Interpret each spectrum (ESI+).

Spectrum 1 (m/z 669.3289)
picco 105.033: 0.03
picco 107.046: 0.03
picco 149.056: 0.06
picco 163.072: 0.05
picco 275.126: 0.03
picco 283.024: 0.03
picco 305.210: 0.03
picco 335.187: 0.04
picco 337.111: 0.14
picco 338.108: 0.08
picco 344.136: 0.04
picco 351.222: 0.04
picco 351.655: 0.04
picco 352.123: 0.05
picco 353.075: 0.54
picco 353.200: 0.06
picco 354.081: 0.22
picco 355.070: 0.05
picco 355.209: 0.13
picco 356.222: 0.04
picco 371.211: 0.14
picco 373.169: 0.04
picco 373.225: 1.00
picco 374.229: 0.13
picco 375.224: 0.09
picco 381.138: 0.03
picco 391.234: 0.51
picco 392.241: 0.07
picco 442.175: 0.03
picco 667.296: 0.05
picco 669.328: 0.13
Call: Formula only (level 4): C36H41FN8O4, [M+H]+. RT 6.4 min.

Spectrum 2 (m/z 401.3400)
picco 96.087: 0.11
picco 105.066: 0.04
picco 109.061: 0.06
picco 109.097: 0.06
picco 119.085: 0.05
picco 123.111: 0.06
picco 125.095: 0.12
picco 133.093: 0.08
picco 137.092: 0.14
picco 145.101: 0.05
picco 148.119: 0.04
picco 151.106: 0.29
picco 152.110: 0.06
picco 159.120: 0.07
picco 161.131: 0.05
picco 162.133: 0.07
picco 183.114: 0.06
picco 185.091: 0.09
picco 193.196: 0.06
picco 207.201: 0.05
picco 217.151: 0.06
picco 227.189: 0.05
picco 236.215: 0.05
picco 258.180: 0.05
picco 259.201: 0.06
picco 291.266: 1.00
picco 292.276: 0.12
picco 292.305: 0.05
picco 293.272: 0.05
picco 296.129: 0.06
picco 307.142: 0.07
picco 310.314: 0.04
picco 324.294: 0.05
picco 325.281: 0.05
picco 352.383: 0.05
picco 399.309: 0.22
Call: The ion is C27H45O2+. RT 9.4 min.
Possible structures (probability): alfacalcidol, C=C1C(=CC=C2CCCC3(C)C2CCC3C(C)CCCC(C)C)CC(O)CC1O as [M+H]+: 31%; Gefarnate, CC(C)=CCCC(C)=CCCC(C)=CCCC(=O)OCC=C(C)CCC=C(C)C as [M+H]+: 9%; 7alpha,25-dihydroxycholesterol, CC(CCCC(C)(C)O)C1CCC2C3C(O)C=C4CC(O)CCC4(C)C3CCC12C as [M+H-H2O]+: 5%; cholest-5-ene-3beta,7alpha,26-triol, CC(CO)CCCC(C)C1CCC2C3C(O)C=C4CC(O)CCC4(C)C3CCC12C as [M+H-H2O]+: 4%; something else: 51%

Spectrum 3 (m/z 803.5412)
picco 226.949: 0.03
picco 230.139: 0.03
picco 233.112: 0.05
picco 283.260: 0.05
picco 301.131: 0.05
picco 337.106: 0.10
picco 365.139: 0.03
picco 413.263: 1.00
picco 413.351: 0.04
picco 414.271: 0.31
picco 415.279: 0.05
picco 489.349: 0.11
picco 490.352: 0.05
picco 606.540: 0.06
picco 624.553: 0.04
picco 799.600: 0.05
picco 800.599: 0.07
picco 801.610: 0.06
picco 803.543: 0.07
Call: The ion is C48H76NaO8+. RT 9.7 min.

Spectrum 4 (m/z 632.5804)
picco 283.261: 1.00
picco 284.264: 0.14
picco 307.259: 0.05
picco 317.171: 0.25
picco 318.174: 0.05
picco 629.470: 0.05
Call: C37H78NO6+; most likely C37H74O6 as [M+NH4]+. No structure assigned. Class: Fatty Acyls. RT 11.5 min.
Possible structures for C37H74O6 [M+NH4]+ (probability): CCCCCCCCCCCCCCCC(=O)OCCOCCOCCOCCOCCCCCCCCCCCCC: 50%; something else: 50%

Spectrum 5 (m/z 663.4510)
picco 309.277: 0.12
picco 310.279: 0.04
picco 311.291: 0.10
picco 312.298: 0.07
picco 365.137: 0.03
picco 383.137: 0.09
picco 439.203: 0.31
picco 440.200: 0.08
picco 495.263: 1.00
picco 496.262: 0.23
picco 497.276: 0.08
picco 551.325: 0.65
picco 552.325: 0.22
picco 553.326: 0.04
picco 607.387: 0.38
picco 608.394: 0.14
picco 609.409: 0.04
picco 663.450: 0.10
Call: C42H63O4P, [M+H]+: Tris(2,4-di-tert-butylphenyl)phosphate or an isomer (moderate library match). CC(C)(C)c1ccc(OP(=O)(Oc2ccc(C(C)(C)C)cc2C(C)(C)C)Oc2ccc(C(C)(C)C)cc2C(C)(C)C)c(C(C)(C)C)c1. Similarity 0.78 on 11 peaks. RT 12.6 min.

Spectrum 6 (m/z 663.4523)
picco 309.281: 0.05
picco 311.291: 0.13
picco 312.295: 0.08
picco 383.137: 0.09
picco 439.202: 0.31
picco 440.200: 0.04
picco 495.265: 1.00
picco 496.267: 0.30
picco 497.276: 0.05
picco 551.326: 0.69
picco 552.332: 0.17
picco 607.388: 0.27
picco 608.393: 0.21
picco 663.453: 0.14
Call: Tris(2,4-di-tert-butylphenyl)phosphate, C42H63O4P, [M+H]+, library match (level 2). SMILES CC(C)(C)c1ccc(OP(=O)(Oc2ccc(C(C)(C)C)cc2C(C)(C)C)Oc2ccc(C(C)(C)C)cc2C(C)(C)C)c(C(C)(C)C)c1. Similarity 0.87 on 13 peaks. RT 12.6 min.

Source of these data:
Organism or sample type: Homo sapiens
Mass spectrometer: maXis
Study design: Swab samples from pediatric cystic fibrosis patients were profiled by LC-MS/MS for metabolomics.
This injection: clinical group: pediatric cystic fibrosis; method: maXis LC-MS/MS
Project: Pediatric CF samples
Repository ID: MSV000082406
